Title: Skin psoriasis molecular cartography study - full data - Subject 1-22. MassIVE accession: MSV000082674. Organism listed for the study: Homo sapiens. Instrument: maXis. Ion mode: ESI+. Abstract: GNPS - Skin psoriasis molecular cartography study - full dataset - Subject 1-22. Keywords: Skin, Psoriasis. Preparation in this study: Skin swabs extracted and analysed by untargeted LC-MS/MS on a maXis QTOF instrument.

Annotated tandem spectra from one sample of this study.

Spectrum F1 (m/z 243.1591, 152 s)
243.1612 | 30 [precursor]; 226.1454 | 11; 225.1476 | 33 [C13H21O3+]; 225.1178 | 5; 208.1428 | 17; 207.1378 | 100 [C13H19O2+]; 207.1033 | 9; 197.0791 | 5; 189.1253 | 10; 189.0929 | 7; 181.0531 | 5; 167.1061 | 16 [C10H15O2+]; 153.0929 | 18; 151.1135 | 4; 149.0966 | 34 [C10H13O+]; 143.1075 | 24 [C8H15O2+]; 137.0966 | 5 [C9H13O+]; 131.0852 | 7 [C10H11+]; 125.0944 | 12; 123.0839 | 10; 121.0983 | 6; 119.0855 | 7 [C9H11+]; 109.0662 | 6; 101.0599 | 28 [C5H9O2+]; 99.0434 | 14 [C5H7O2+]; 95.0487 | 9 [C6H7O+]; 93.0699 | 6 [C7H9+]; 85.0664 | 4
Interpretation: Ion C13H23O4+, likely [M+H]+ of C13H22O4; structure open.

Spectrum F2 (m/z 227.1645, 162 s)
210.1559 | 14; 209.1537 | 100 [C13H21O2+]; 209.1176 | 13; 209.0839 | 8; 208.1454 | 10 [C13H20O2+•]; 191.1428 | 26 [C13H19O+]; 181.1201 | 8; 173.1329 | 9 [C13H17+]; 169.0875 | 9; 167.0675 | 7; 163.1112 | 6 [C11H15O+]; 153.0928 | 6; 151.1089 | 11; 149.1340 | 6; 149.0572 | 5; 134.1063 | 5; 133.1013 | 5 [C10H13+]; 127.1111 | 8 [C8H15O+]; 127.0732 | 13; 123.0808 | 18 [C8H11O+]; 109.1014 | 8 [C8H13+]; 109.0659 | 5; 107.0876 | 11; 105.0698 | 6 [C8H9+]; 99.0806 | 7 [C6H11O+]; 99.0422 | 9; 95.0848 | 5 [C7H11+]; 91.0548 | 5 [C7H7+]
Interpretation: Composition C13H23O3+; not identified further.

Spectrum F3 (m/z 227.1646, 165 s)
227.1643 | 32 [precursor]; 211.1340 | 4; 210.1575 | 13; 209.1537 | 100 [C13H21O2+]; 209.1171 | 6; 208.1405 | 4; 191.1425 | 24 [C13H19O+]; 174.1400 | 3; 173.1309 | 9; 163.1502 | 4; 153.0922 | 3; 151.1120 | 11 [C10H15O+]; 149.1331 | 4; 141.0922 | 6; 135.1174 | 3; 133.0999 | 6 [C10H13+]; 127.1119 | 13 [C8H15O+]; 127.0744 | 7 [C7H11O2+]; 125.0957 | 6 [C8H13O+]; 123.0808 | 31 [C8H11O+]; 121.1005 | 3; 111.0810 | 3; 109.1026 | 4; 99.0799 | 3; 99.0447 | 8 [C5H7O2+]; 97.0648 | 4; 95.0824 | 3; 93.0677 | 3
Interpretation: Composition C13H23O3+; not identified further.

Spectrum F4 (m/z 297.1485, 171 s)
297.1462 | 29 [precursor]; 295.1589 | 8; 281.1546 | 3; 280.1415 | 21; 279.1389 | 100 [C19H19O2+]; 261.1286 | 5 [C19H17O+]; 251.1091 | 3; 250.1802 | 3; 241.0878 | 10; 238.0917 | 4; 237.0899 | 17 [C16H13O2+]; 226.0963 | 3; 225.0903 | 19 [C15H13O2+]; 223.0780 | 4; 213.0892 | 3; 212.0776 | 5; 211.0759 | 57 [C14H11O2+]; 210.1008 | 4; 199.0739 | 12 [C13H11O2+]; 198.1078 | 2; 161.0948 | 5 [C11H13O+]; 147.0823 | 2; 132.0568 | 6; 131.0853 | 3; 131.0495 | 4; 125.0628 | 3; 108.0545 | 4; 107.0488 | 4 [C7H7O+]
Interpretation: Composition C19H21O3+; not identified further.

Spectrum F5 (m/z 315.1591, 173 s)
313.0876 | 3; 298.1552 | 8; 297.2038 | 2; 297.1485 | 36 [C19H21O3+]; 295.1308 | 4; 281.1393 | 6; 280.1422 | 21; 279.2083 | 2; 279.1385 | 100 [C19H19O2+]; 253.1225 | 3; 241.0850 | 9 [C15H13O3+]; 238.0948 | 2; 237.0912 | 15 [C16H13O2+]; 226.0914 | 3; 225.0916 | 14 [C15H13O2+]; 223.0732 | 3; 213.0868 | 3; 212.0783 | 7; 211.0754 | 47 [C14H11O2+]; 200.0795 | 3; 199.0778 | 4; 169.0493 | 2; 161.0962 | 3; 151.0741 | 2; 151.0395 | 7 [C8H7O3+]; 149.0588 | 14 [C9H9O2+]; 131.0497 | 3
Interpretation: Composition C19H23O4+; not identified further.

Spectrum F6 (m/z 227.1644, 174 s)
227.1668 | 18; 210.1564 | 6; 209.1524 | 100 [C13H21O2+]; 209.1179 | 5; 209.0789 | 4; 208.1505 | 3; 193.1208 | 4; 191.1430 | 7 [C13H19O+]; 181.1193 | 3; 181.0494 | 7; 173.1309 | 5 [C13H17+]; 167.0761 | 4; 155.0714 | 3; 151.1111 | 11 [C10H15O+]; 137.0962 | 4 [C9H13O+]; 135.0818 | 4; 133.0990 | 6; 127.1117 | 13 [C8H15O+]; 127.0745 | 13 [C7H11O2+]; 124.0846 | 4; 123.0792 | 12 [C8H11O+]; 113.0941 | 3; 111.0447 | 7 [C6H7O2+]; 109.0635 | 3; 108.0906 | 3; 99.0427 | 5 [C5H7O2+]; 94.0725 | 4; 83.0517 | 3
Interpretation: Composition C13H23O3+; not identified further.

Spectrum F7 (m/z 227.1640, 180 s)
227.1641 | 69 [precursor]; 210.1593 | 12; 209.1531 | 100 [C13H21O2+]; 192.1460 | 3; 191.1417 | 21 [C13H19O+]; 173.1342 | 6; 169.1232 | 14 [C10H17O2+]; 167.1427 | 6 [C11H19O+]; 163.1469 | 4 [C12H19+]; 155.1091 | 3; 153.0889 | 4; 152.1153 | 4; 151.1109 | 26 [C10H15O+]; 149.1310 | 5; 137.0943 | 3; 133.1019 | 4 [C10H13+]; 128.1144 | 4; 127.1113 | 72 [C8H15O+]; 127.0749 | 9 [C7H11O2+]; 125.0961 | 5 [C8H13O+]; 123.0799 | 15 [C8H11O+]; 121.1002 | 6 [C9H13+]; 119.0844 | 5 [C9H11+]; 109.1006 | 40 [C8H13+]; 99.0795 | 8 [C6H11O+]; 99.0437 | 9 [C5H7O2+]; 95.0854 | 3; 93.0703 | 4 [C7H9+]
Interpretation: Composition C13H23O3+; not identified further.

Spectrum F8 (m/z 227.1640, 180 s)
227.1633 | 95 [precursor]; 210.1590 | 12; 209.1533 | 100 [C13H21O2+]; 192.1455 | 2; 191.1422 | 23 [C13H19O+]; 191.1075 | 2; 173.1303 | 4; 169.1216 | 12 [C10H17O2+]; 167.1411 | 7; 163.1440 | 2; 151.1102 | 23; 149.1333 | 8 [C11H17+]; 139.1126 | 2; 133.1019 | 5 [C10H13+]; 128.1158 | 3; 127.1117 | 54 [C8H15O+]; 127.0771 | 6; 125.0961 | 3; 123.0804 | 10 [C8H11O+]; 121.1043 | 3; 110.1031 | 3; 109.1012 | 28 [C8H13+]; 107.0870 | 2; 99.0805 | 3; 99.0426 | 5; 97.0656 | 2
Interpretation: Composition C13H23O3+; not identified further.

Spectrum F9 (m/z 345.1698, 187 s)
343.1008 | 3; 328.1648 | 6; 327.1608 | 18 [C20H23O4+]; 325.0888 | 2; 311.1833 | 7; 309.1701 | 3; 307.1926 | 3; 296.1358 | 3; 295.1319 | 17 [C19H19O3+]; 293.1779 | 2; 263.1039 | 3; 203.1045 | 6; 189.0894 | 5 [C12H13O2+]; 182.0540 | 8; 181.0486 | 23 [C9H9O4+]; 175.0741 | 6 [C11H11O2+]; 165.0935 | 3; 164.0801 | 4; 163.0753 | 41 [C10H11O2+]; 151.0740 | 8 [C9H11O2+]; 149.0594 | 2; 145.0666 | 2; 138.0636 | 4; 137.0597 | 100 [C8H9O2+]; 135.0795 | 3; 133.0648 | 11 [C9H9O+]; 131.0475 | 4; 123.0433 | 3
Interpretation: Composition C20H25O5+; not identified further. Likely class: Dibenzylbutane lignans.

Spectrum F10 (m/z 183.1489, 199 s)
183.1490 | 100 [precursor]; 165.1294 | 2; 165.0892 | 2; 157.1407 | 10; 156.2024 | 2; 156.1384 | 87 [C9H18NO+]; 155.1047 | 2; 137.0990 | 2; 100.0762 | 11 [C5H10NO+]; 93.0706 | 3
Interpretation: Ion C10H19N2O+, likely [M+H]+ of C10H18N2O; structure open.

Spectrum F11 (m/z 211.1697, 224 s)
211.1693 | 96 [precursor]; 195.0975 | 5; 194.1654 | 7; 193.1591 | 100 [C13H21O+]; 175.1490 | 46 [C13H19+]; 165.1659 | 5; 153.0880 | 6; 151.1461 | 14; 151.1116 | 6 [C10H15O+]; 150.0641 | 8; 149.1339 | 10; 149.0590 | 54; 139.1102 | 4; 138.1005 | 6; 137.0950 | 13 [C9H13O+]; 135.1480 | 4; 135.1168 | 68 [C10H15+]; 133.1021 | 8 [C10H13+]; 123.0814 | 10 [C8H11O+]; 121.1011 | 5 [C9H13+]; 119.0863 | 29; 111.0787 | 4; 109.1007 | 55 [C8H13+]; 107.0857 | 15 [C8H11+]; 105.0328 | 14; 95.0836 | 12; 85.0639 | 5 [C5H9O+]; 83.0476 | 10
Interpretation: Composition C13H23O2+; not identified further.

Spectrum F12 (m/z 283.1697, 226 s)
283.1693 | 70 [precursor]; 281.1594 | 2; 211.0719 | 2; 190.1323 | 4; 189.1275 | 25 [C13H17O+]; 147.0816 | 8; 133.0647 | 6 [C9H9O+]; 108.0528 | 8; 107.0492 | 100 [C7H7O+]
Interpretation: Composition C19H23O2+; not identified further. May be an in-source fragment.

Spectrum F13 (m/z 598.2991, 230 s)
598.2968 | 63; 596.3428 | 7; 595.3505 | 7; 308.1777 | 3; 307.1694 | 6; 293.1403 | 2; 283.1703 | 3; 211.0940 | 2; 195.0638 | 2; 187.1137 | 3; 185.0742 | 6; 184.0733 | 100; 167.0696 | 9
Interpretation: Unknown.

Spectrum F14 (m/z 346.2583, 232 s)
327.1794 | 5; 312.2256 | 12; 311.2216 | 100 [C18H31O4+]; 309.2085 | 5; 300.1697 | 4; 294.2130 | 4; 293.2123 | 31 [C18H29O3+]; 291.2000 | 3; 275.1997 | 8 [C18H27O2+]; 273.1902 | 3; 257.1892 | 5 [C18H25O+]; 235.1717 | 3; 211.1682 | 27 [C13H23O2+]; 209.1505 | 4; 207.1380 | 4; 193.1586 | 12; 189.1252 | 6; 183.0987 | 4; 175.1457 | 4; 165.1249 | 3; 155.1055 | 9 [C9H15O2+]; 151.1109 | 3; 149.0963 | 3; 135.1158 | 3; 127.1120 | 6 [C8H15O+]; 125.0950 | 3; 123.0810 | 5 [C8H11O+]; 107.0854 | 3
Interpretation: Ion C18H36NO5+, likely [M+NH4]+ of C18H32O5; structure open.

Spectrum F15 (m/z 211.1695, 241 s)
211.1700 | 44 [precursor]; 195.1381 | 6 [C12H19O2+]; 194.1656 | 7; 193.1595 | 41 [C13H21O+]; 193.1199 | 5; 176.1503 | 14; 175.1481 | 100 [C13H19+]; 165.0923 | 4; 155.1052 | 4; 153.1263 | 8 [C10H17O+]; 150.0609 | 4; 149.0596 | 24; 141.0911 | 6 [C8H13O2+]; 135.1160 | 57 [C10H15+]; 134.1047 | 5; 133.1008 | 20 [C10H13+]; 125.0968 | 6 [C8H13O+]; 123.1140 | 4; 120.0907 | 4; 119.0857 | 8; 107.0852 | 6 [C8H11+]; 105.0676 | 5; 105.0326 | 8; 99.0801 | 4; 99.0437 | 39 [C5H7O2+]; 95.0833 | 7; 93.0698 | 8 [C7H9+]; 85.0627 | 4
Interpretation: Ion C13H23O2+, likely [M+H]+ of C13H22O2; structure open.

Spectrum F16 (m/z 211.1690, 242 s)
211.1682 | 45 [precursor]; 195.0990 | 6; 193.1572 | 56 [C13H21O+]; 176.1523 | 8; 175.1481 | 77 [C13H19+]; 175.1123 | 8; 155.1080 | 6; 153.1250 | 24; 153.0907 | 7 [C9H13O2+]; 151.1106 | 5 [C10H15O+]; 150.0629 | 9; 149.0591 | 43; 147.1162 | 6 [C11H15+]; 141.0896 | 11; 136.1205 | 11; 135.1170 | 100 [C10H15+]; 133.1003 | 23 [C10H13+]; 123.1187 | 12; 123.0804 | 5 [C8H11O+]; 119.0864 | 8; 111.0793 | 7 [C7H11O+]; 109.1011 | 5 [C8H13+]; 109.0640 | 5 [C7H9O+]; 107.0851 | 9 [C8H11+]; 105.0323 | 20; 99.0441 | 27 [C5H7O2+]; 95.0866 | 5 [C7H11+]; 95.0524 | 6
Interpretation: Ion C13H23O2+, likely [M+H]+ of C13H22O2; structure open.

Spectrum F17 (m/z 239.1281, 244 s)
239.1272 | 4 [precursor]; 164.0790 | 10; 163.0755 | 100 [C10H11O2+]; 106.0369 | 3; 105.0331 | 25 [C7H5O+]
Interpretation: Ion C13H19O4+, likely [M+H]+ of C13H18O4; structure open. Likely class: Benzene and substituted derivatives.
Chance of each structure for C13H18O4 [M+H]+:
1-(2-hydroxypropoxy)propan-2-yl benzoate, CC(O)COCC(C)OC(=O)c1ccccc1: 0.30
3-(3-hydroxypropoxy)propyl benzoate, O=C(OCCCOCCCO)c1ccccc1: 0.12
2-(2-hydroxypropoxy)propyl benzoate, CC(O)COC(C)COC(=O)c1ccccc1: 0.06
1-(1-hydroxypropan-2-yloxy)propan-2-yl benzoate, CC(CO)OCC(C)OC(=O)c1ccccc1: 0.06
2-(1-hydroxypropan-2-yloxy)propyl benzoate, CC(CO)OC(C)COC(=O)c1ccccc1: 0.03
other: 0.43

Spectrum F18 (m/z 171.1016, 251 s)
171.1020 | 100 [precursor]; 153.0897 | 5 [C9H13O2+]; 136.0825 | 2; 135.0814 | 3 [C9H11O+]; 129.0528 | 2; 126.0981 | 2; 125.0959 | 10 [C8H13O+]; 125.0582 | 1; 119.0542 | 1; 119.0329 | 2; 117.0702 | 2 [C9H9+]; 115.0398 | 3 [C5H7O3+]; 111.0802 | 2 [C7H11O+]; 111.0431 | 9 [C6H7O2+]; 110.1041 | 1; 109.1025 | 2; 108.0889 | 3; 107.0861 | 16 [C8H11+]; 101.0232 | 12 [C4H5O3+]; 99.0436 | 15 [C5H7O2+]; 99.0044 | 1; 97.1012 | 2 [C7H13+]; 93.0695 | 5 [C7H9+]; 93.0327 | 2 [C6H5O+]; 91.0503 | 1; 85.0648 | 3 [C5H9O+]; 81.0681 | 2; 80.0568 | 1
Interpretation: Composition C9H15O3+; not identified further.

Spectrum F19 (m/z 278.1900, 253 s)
278.1914 | 100 [precursor]; 234.1357 | 3; 233.1317 | 30 [C18H17+]; 219.1137 | 2; 218.1076 | 6 [C17H14+•]; 205.1025 | 3 [C16H13+]; 204.1269 | 1; 204.0924 | 2; 203.0866 | 4; 202.0776 | 1; 200.0488 | 1; 192.0881 | 3; 191.0842 | 8 [C15H11+]; 179.0871 | 3; 178.0762 | 2; 171.1167 | 2 [C13H15+]; 165.1360 | 1; 163.1133 | 1; 155.0852 | 2 [C12H11+]; 153.1082 | 1; 151.0346 | 2; 133.0970 | 2; 129.0713 | 2; 117.0705 | 5 [C9H9+]; 105.0676 | 8; 95.0845 | 2 [C7H11+]; 91.0820 | 1; 91.0551 | 5 [C7H7+]
Interpretation: Composition C20H24N+; not identified further. Likely class: Dibenzocycloheptenes.

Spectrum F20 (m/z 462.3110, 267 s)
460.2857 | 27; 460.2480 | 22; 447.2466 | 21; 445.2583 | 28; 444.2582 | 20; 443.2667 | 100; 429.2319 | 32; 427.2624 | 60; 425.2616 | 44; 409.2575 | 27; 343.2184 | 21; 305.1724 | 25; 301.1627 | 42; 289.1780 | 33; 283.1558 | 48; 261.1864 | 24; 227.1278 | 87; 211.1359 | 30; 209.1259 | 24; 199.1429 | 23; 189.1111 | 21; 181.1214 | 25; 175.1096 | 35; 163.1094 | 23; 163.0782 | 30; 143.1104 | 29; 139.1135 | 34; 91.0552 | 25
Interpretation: Unknown.

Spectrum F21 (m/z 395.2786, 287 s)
395.2787 | 90 [precursor]; 393.2267 | 58; 379.2477 | 30 [C22H35O5+]; 379.2080 | 16; 378.2745 | 36; 377.2692 | 100 [C23H37O4+]; 376.2573 | 15; 375.2462 | 19; 359.2574 | 28 [C23H35O3+]; 296.2289 | 15; 295.2271 | 42 [C18H31O3+]; 277.2148 | 20 [C18H29O2+]; 239.1668 | 15; 211.1351 | 19; 209.1553 | 24; 207.1360 | 17; 193.1582 | 16 [C13H21O+]; 189.1300 | 19; 183.1375 | 22 [C11H19O2+]; 175.0732 | 15; 143.1064 | 16 [C8H15O2+]; 141.0918 | 16 [C8H13O2+]; 127.0725 | 15; 125.0951 | 41 [C8H13O+]; 123.0788 | 16; 119.0844 | 16 [C9H11+]; 109.0663 | 16; 95.0833 | 16
Interpretation: Composition C23H39O5+; not identified further.

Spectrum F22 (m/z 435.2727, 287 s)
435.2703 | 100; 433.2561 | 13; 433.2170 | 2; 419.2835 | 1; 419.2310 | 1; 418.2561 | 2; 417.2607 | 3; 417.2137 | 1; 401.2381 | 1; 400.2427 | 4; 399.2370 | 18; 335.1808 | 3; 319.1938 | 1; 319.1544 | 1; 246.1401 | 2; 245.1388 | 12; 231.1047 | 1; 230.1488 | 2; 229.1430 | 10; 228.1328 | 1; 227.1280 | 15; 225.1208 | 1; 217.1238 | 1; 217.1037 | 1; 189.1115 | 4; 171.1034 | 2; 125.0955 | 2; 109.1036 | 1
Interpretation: No annotation.
